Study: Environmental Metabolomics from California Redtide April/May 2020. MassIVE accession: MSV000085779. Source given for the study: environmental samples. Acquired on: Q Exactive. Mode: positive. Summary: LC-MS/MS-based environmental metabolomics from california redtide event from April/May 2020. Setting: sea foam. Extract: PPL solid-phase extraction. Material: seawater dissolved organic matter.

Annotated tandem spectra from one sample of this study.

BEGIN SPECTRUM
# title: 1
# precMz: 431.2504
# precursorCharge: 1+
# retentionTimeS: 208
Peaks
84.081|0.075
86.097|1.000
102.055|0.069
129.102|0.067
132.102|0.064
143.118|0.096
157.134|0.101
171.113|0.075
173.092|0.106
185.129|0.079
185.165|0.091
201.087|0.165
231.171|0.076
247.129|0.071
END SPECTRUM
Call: Ion C19H35N4O7+, likely [M+H]+ of C19H34N4O7; structure open. Estimated probability 0.97.
Annotated peaks: 247.129: C10H19N2O5+; 231.171: C11H23N2O3+; 201.087: C8H13N2O4+; 185.165: C10H21N2O+; 185.129: C9H17N2O2+; 173.092: C7H13N2O3+; 171.113: C8H15N2O2+; 157.134: C8H17N2O+; 143.118: C7H15N2O+; 132.102: C6H14NO2+; 129.102: C6H13N2O+; 102.055: C4H8NO2+; 86.097: C5H12N+; 84.081: C5H10N+

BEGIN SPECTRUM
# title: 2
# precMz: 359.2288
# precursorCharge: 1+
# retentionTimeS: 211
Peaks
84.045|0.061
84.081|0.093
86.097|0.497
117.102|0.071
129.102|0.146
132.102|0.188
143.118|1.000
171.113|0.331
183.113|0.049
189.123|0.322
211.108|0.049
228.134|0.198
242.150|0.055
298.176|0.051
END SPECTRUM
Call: Ion C16H31N4O5+, likely [M+H]+ of C16H30N4O5; structure open. Estimated probability 0.95.
Annotated peaks: 298.176: C14H24N3O4+; 242.150: C11H20N3O3+; 228.134: C10H18N3O3+; 211.108: C10H15N2O3+; 189.123: C8H17N2O3+; 183.113: C9H15N2O2+; 171.113: C8H15N2O2+; 143.118: C7H15N2O+; 132.102: C6H14NO2+; 129.102: C6H13N2O+; 117.102: C5H13N2O+; 86.097: C5H12N+; 84.081: C5H10N+; 84.045: C4H6NO+

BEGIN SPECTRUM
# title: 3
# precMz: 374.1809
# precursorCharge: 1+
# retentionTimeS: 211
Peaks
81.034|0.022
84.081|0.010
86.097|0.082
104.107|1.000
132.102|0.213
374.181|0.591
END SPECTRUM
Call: The ion is best explained as C17H28NO8+.

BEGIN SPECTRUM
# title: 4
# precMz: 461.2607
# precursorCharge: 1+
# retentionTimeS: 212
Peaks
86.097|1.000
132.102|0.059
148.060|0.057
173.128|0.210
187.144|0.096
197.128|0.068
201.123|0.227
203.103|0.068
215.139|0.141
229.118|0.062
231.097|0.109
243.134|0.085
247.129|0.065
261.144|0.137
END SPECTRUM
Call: Ion C20H37N4O8+, likely [M+H]+ of C20H36N4O8; structure open. Estimated probability 0.99.
Annotated peaks: 261.144: C11H21N2O5+; 247.129: C10H19N2O5+; 243.134: C11H19N2O4+; 231.097: C9H15N2O5+; 229.118: C10H17N2O4+; 215.139: C10H19N2O3+; 203.103: C8H15N2O4+; 201.123: C9H17N2O3+; 197.128: C10H17N2O2+; 187.144: C9H19N2O2+; 173.128: C8H17N2O2+; 148.060: C5H10NO4+; 132.102: C6H14NO2+; 86.097: C5H12N+

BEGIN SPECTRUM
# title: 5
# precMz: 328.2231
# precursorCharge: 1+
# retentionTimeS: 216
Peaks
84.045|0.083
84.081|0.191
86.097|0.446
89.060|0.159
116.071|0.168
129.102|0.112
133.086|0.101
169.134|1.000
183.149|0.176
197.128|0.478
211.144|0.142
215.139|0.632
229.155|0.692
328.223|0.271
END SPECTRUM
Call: Ion C16H30N3O4+, likely [M+H]+ of C16H29N3O4; structure open. Estimated probability 0.98.
Annotated peaks: 328.223: C16H30N3O4+ precursor; 229.155: C11H21N2O3+; 215.139: C10H19N2O3+; 211.144: C11H19N2O2+; 197.128: C10H17N2O2+; 183.149: C10H19N2O+; 169.134: C9H17N2O+; 129.102: C6H13N2O+; 116.071: C5H10NO2+; 86.097: C5H12N+; 84.081: C5H10N+; 84.045: C4H6NO+

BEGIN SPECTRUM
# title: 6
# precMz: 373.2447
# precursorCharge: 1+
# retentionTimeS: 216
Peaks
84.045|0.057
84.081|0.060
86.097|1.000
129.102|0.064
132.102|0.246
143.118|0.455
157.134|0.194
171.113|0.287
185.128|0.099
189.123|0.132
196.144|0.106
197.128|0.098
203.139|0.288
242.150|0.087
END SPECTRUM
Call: Ion C17H33N4O5+, likely [M+H]+ of C17H32N4O5; structure open. Estimated probability 0.96.
Annotated peaks: 242.150: C11H20N3O3+; 203.139: C9H19N2O3+; 197.128: C10H17N2O2+; 196.144: C10H18N3O+; 189.123: C8H17N2O3+; 185.128: C9H17N2O2+; 171.113: C8H15N2O2+; 157.134: C8H17N2O+; 143.118: C7H15N2O+; 132.102: C6H14NO2+; 129.102: C6H13N2O+; 86.097: C5H12N+; 84.081: C5H10N+; 84.045: C4H6NO+

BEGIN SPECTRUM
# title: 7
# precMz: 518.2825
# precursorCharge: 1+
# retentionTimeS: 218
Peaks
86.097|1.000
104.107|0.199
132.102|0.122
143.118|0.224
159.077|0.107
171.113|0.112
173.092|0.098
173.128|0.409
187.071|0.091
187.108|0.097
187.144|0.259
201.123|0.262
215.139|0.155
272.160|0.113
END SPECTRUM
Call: Ion C22H40N5O9+, likely [M+H]+ of C22H39N5O9; structure open. Estimated probability 0.95.
Annotated peaks: 272.160: C12H22N3O4+; 215.139: C10H19N2O3+; 201.123: C9H17N2O3+; 187.144: C9H19N2O2+; 187.108: C8H15N2O3+; 187.071: C7H11N2O4+; 173.128: C8H17N2O2+; 173.092: C7H13N2O3+; 171.113: C8H15N2O2+; 159.077: C6H11N2O3+; 143.118: C7H15N2O+; 132.102: C6H14NO2+; 104.107: C5H14NO+; 86.097: C5H12N+

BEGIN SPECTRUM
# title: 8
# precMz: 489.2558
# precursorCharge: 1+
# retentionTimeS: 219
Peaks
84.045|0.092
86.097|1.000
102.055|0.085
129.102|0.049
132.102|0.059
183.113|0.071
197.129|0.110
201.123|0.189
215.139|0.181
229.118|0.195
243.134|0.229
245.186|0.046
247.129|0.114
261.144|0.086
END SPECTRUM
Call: Ion C21H37N4O9+, likely [M+H]+ of C21H36N4O9; structure open. Class: Polypeptides. Estimated probability 0.97.
Annotated peaks: 261.144: C11H21N2O5+; 247.129: C10H19N2O5+; 245.186: C12H25N2O3+; 243.134: C11H19N2O4+; 229.118: C10H17N2O4+; 215.139: C10H19N2O3+; 201.123: C9H17N2O3+; 197.129: C10H17N2O2+; 183.113: C9H15N2O2+; 132.102: C6H14NO2+; 129.102: C6H13N2O+; 102.055: C4H8NO2+; 86.097: C5H12N+; 84.045: C4H6NO+

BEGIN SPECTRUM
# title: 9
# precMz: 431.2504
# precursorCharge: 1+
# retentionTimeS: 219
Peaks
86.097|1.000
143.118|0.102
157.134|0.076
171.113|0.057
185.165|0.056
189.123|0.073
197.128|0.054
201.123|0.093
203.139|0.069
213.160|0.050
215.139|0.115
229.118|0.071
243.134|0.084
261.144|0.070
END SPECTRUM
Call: Ion C19H35N4O7+, likely [M+H]+ of C19H34N4O7; structure open. Estimated probability 0.93.
Annotated peaks: 261.144: C11H21N2O5+; 243.134: C11H19N2O4+; 229.118: C10H17N2O4+; 215.139: C10H19N2O3+; 213.160: C11H21N2O2+; 203.139: C9H19N2O3+; 201.123: C9H17N2O3+; 197.128: C10H17N2O2+; 189.123: C8H17N2O3+; 185.165: C10H21N2O+; 171.113: C8H15N2O2+; 157.134: C8H17N2O+; 143.118: C7H15N2O+; 86.097: C5H12N+

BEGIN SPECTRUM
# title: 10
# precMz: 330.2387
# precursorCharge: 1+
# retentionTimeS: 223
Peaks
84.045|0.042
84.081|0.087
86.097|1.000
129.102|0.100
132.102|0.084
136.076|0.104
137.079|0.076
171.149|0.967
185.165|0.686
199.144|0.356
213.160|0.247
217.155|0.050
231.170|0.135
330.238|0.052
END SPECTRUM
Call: Ion C16H32N3O4+, likely [M+H]+ of C16H31N3O4; structure open. Estimated probability 0.97.
Structure candidates for C16H31N3O4 [M+H]+, most likely first: Leu-Val-Val, CC(C)CC(N)C(=O)NC(C(=O)NC(C(=O)O)C(C)C)C(C)C, p=8%; Ile-Val-Val, CCC(C)C(N)C(=O)NC(C(=O)NC(C(=O)O)C(C)C)C(C)C, p=4%; other, p=88%
Annotated peaks: 330.238: C16H32N3O4+ precursor; 231.170: C11H23N2O3+; 217.155: C10H21N2O3+; 213.160: C11H21N2O2+; 199.144: C10H19N2O2+; 185.165: C10H21N2O+; 171.149: C9H19N2O+; 136.076: C8H10NO+; 132.102: C6H14NO2+; 129.102: C6H13N2O+; 86.097: C5H12N+; 84.081: C5H10N+; 84.045: C4H6NO+

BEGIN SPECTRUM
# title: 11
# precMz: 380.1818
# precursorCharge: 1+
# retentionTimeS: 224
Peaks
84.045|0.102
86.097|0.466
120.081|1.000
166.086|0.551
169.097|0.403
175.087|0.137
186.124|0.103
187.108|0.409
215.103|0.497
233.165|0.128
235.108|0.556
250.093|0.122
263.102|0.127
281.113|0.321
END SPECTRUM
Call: Ion C18H26N3O6+, likely [M+H]+ of C18H25N3O6; structure open. Estimated probability 0.97.
Structure candidates for C18H25N3O6 [M+H]+, most likely first: Val-Asp-Phe, CC(C)C(N)C(=O)NC(CC(=O)O)C(=O)NC(Cc1ccccc1)C(=O)O, p=43%; other, p=57%
Annotated peaks: 281.113: C13H17N2O5+; 263.102: C13H15N2O4+; 235.108: C12H15N2O3+; 233.165: C14H21N2O+; 215.103: C9H15N2O4+; 187.108: C8H15N2O3+; 186.124: C8H16N3O2+; 175.087: C10H11N2O+; 169.097: C8H13N2O2+; 166.086: C9H12NO2+; 120.081: C8H10N+; 86.097: C5H12N+; 84.045: C4H6NO+

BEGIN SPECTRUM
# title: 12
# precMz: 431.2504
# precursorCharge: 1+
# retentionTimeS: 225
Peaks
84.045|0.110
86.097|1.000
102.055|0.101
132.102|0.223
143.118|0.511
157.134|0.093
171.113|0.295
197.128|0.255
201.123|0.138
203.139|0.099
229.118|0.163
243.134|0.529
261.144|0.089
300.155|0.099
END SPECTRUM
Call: Ion C19H35N4O7+, likely [M+H]+ of C19H34N4O7; structure open. Estimated probability 0.93.
Annotated peaks: 300.155: C13H22N3O5+; 261.144: C11H21N2O5+; 243.134: C11H19N2O4+; 229.118: C10H17N2O4+; 203.139: C9H19N2O3+; 201.123: C9H17N2O3+; 197.128: C10H17N2O2+; 171.113: C8H15N2O2+; 157.134: C8H17N2O+; 143.118: C7H15N2O+; 132.102: C6H14NO2+; 102.055: C4H8NO2+; 86.097: C5H12N+; 84.045: C4H6NO+

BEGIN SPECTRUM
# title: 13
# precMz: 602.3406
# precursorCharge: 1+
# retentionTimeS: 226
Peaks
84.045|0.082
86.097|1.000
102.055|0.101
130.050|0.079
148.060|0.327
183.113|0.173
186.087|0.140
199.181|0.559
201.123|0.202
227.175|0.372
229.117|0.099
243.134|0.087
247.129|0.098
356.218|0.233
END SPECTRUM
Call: Ion C27H48N5O10+, likely [M+H]+ of C27H47N5O10; structure open. Estimated probability 1.00.
Annotated peaks: 356.218: C17H30N3O5+; 247.129: C10H19N2O5+; 243.134: C11H19N2O4+; 227.175: C12H23N2O2+; 201.123: C9H17N2O3+; 199.181: C11H23N2O+; 186.087: C7H12N3O3+; 183.113: C9H15N2O2+; 148.060: C5H10NO4+; 130.050: C5H8NO3+; 102.055: C4H8NO2+; 86.097: C5H12N+; 84.045: C4H6NO+

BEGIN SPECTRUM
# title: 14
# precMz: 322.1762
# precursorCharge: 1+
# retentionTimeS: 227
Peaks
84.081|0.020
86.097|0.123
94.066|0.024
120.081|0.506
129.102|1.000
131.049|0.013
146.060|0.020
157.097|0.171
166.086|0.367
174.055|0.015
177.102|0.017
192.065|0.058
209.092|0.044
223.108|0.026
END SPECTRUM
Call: Ion C16H24N3O4+, likely [M+H]+ of C16H23N3O4; structure open. Estimated probability 0.99.
Annotated peaks: 209.092: C10H13N2O3+; 192.065: C10H10NO3+; 166.086: C9H12NO2+; 157.097: C7H13N2O2+; 129.102: C6H13N2O+; 120.081: C8H10N+; 86.097: C5H12N+

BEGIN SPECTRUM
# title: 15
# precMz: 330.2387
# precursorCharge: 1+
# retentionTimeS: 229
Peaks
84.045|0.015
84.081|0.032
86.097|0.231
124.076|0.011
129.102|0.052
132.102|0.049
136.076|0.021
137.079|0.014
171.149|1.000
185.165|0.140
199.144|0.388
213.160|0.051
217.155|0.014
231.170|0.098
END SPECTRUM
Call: Ion C16H32N3O4+, likely [M+H]+ of C16H31N3O4; structure open. Estimated probability 1.00.
Structure candidates for C16H31N3O4 [M+H]+, most likely first: Val-Val-Ile, CCC(C)C(NC(=O)C(NC(=O)C(N)C(C)C)C(C)C)C(=O)O, p=25%; Val-Val-Leu, CC(C)CC(NC(=O)C(NC(=O)C(N)C(C)C)C(C)C)C(=O)O, p=16%; other, p=59%
Annotated peaks: 231.170: C11H23N2O3+; 213.160: C11H21N2O2+; 199.144: C10H19N2O2+; 185.165: C10H21N2O+; 171.149: C9H19N2O+; 132.102: C6H14NO2+; 129.102: C6H13N2O+; 86.097: C5H12N+

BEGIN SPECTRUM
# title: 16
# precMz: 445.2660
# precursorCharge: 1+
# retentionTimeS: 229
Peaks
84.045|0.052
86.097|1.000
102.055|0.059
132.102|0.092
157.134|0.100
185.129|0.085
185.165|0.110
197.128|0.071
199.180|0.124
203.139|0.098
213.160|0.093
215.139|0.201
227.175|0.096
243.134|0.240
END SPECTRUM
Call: Ion C20H37N4O7+, likely [M+H]+ of C20H36N4O7; structure open. Estimated probability 0.96.
Annotated peaks: 243.134: C11H19N2O4+; 227.175: C12H23N2O2+; 215.139: C10H19N2O3+; 213.160: C11H21N2O2+; 203.139: C9H19N2O3+; 199.180: C11H23N2O+; 197.128: C10H17N2O2+; 185.165: C10H21N2O+; 185.129: C9H17N2O2+; 157.134: C8H17N2O+; 132.102: C6H14NO2+; 102.055: C4H8NO2+; 86.097: C5H12N+; 84.045: C4H6NO+

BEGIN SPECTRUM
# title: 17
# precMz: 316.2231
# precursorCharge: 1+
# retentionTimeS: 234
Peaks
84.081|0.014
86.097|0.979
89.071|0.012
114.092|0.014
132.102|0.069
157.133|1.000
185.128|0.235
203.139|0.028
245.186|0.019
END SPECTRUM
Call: Ion C15H30N3O4+, likely [M+H]+ of C15H29N3O4; structure open. Estimated probability 1.00.
Structure candidates for C15H29N3O4 [M+H]+, most likely first: Ala-Ile-Ile, CCC(C)C(NC(=O)C(NC(=O)C(C)N)C(C)CC)C(=O)O, p=8%; Ala-Ile-Leu, CCC(C)C(NC(=O)C(C)N)C(=O)NC(CC(C)C)C(=O)O, p=6%; Ala-Leu-Ile, CCC(C)C(NC(=O)C(CC(C)C)NC(=O)C(C)N)C(=O)O, p=5%; Ala-Leu-Leu, CC(C)CC(NC(=O)C(CC(C)C)NC(=O)C(C)N)C(=O)O, p=3%; other, p=78%
Annotated peaks: 185.128: C9H17N2O2+; 157.133: C8H17N2O+; 132.102: C6H14NO2+; 86.097: C5H12N+

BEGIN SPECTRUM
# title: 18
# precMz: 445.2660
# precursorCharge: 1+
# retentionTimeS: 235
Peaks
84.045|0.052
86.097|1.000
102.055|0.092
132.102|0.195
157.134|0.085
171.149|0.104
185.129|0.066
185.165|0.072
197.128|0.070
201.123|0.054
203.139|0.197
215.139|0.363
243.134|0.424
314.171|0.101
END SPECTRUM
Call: Ion C20H37N4O7+, likely [M+H]+ of C20H36N4O7; structure open. Estimated probability 0.96.
Annotated peaks: 314.171: C14H24N3O5+; 243.134: C11H19N2O4+; 215.139: C10H19N2O3+; 203.139: C9H19N2O3+; 201.123: C9H17N2O3+; 197.128: C10H17N2O2+; 185.165: C10H21N2O+; 185.129: C9H17N2O2+; 171.149: C9H19N2O+; 157.134: C8H17N2O+; 132.102: C6H14NO2+; 102.055: C4H8NO2+; 86.097: C5H12N+; 84.045: C4H6NO+

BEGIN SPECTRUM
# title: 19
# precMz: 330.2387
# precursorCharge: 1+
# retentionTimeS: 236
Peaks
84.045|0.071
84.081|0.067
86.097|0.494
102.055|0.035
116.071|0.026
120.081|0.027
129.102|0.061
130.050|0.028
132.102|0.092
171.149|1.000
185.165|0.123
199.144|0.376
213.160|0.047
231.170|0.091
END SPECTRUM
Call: Ion C16H32N3O4+, likely [M+H]+ of C16H31N3O4; structure open. Estimated probability 0.97.
Structure candidates for C16H31N3O4 [M+H]+, most likely first: Val-Val-Ile, CCC(C)C(NC(=O)C(NC(=O)C(N)C(C)C)C(C)C)C(=O)O, p=25%; Val-Val-Leu, CC(C)CC(NC(=O)C(NC(=O)C(N)C(C)C)C(C)C)C(=O)O, p=16%; other, p=59%
Annotated peaks: 231.170: C11H23N2O3+; 213.160: C11H21N2O2+; 199.144: C10H19N2O2+; 185.165: C10H21N2O+; 171.149: C9H19N2O+; 132.102: C6H14NO2+; 129.102: C6H13N2O+; 86.097: C5H12N+; 84.081: C5H10N+; 84.045: C4H6NO+

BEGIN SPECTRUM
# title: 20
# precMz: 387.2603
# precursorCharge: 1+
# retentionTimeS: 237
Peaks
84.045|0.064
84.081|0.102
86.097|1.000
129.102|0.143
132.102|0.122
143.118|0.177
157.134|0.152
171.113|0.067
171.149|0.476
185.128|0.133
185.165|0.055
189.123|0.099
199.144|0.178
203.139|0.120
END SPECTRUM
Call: Ion C18H35N4O5+, likely [M+H]+ of C18H34N4O5; structure open. Class: Polypeptides. Estimated probability 0.96.
Annotated peaks: 203.139: C9H19N2O3+; 199.144: C10H19N2O2+; 189.123: C8H17N2O3+; 185.165: C10H21N2O+; 185.128: C9H17N2O2+; 171.149: C9H19N2O+; 171.113: C8H15N2O2+; 157.134: C8H17N2O+; 143.118: C7H15N2O+; 132.102: C6H14NO2+; 129.102: C6H13N2O+; 86.097: C5H12N+; 84.081: C5H10N+; 84.045: C4H6NO+
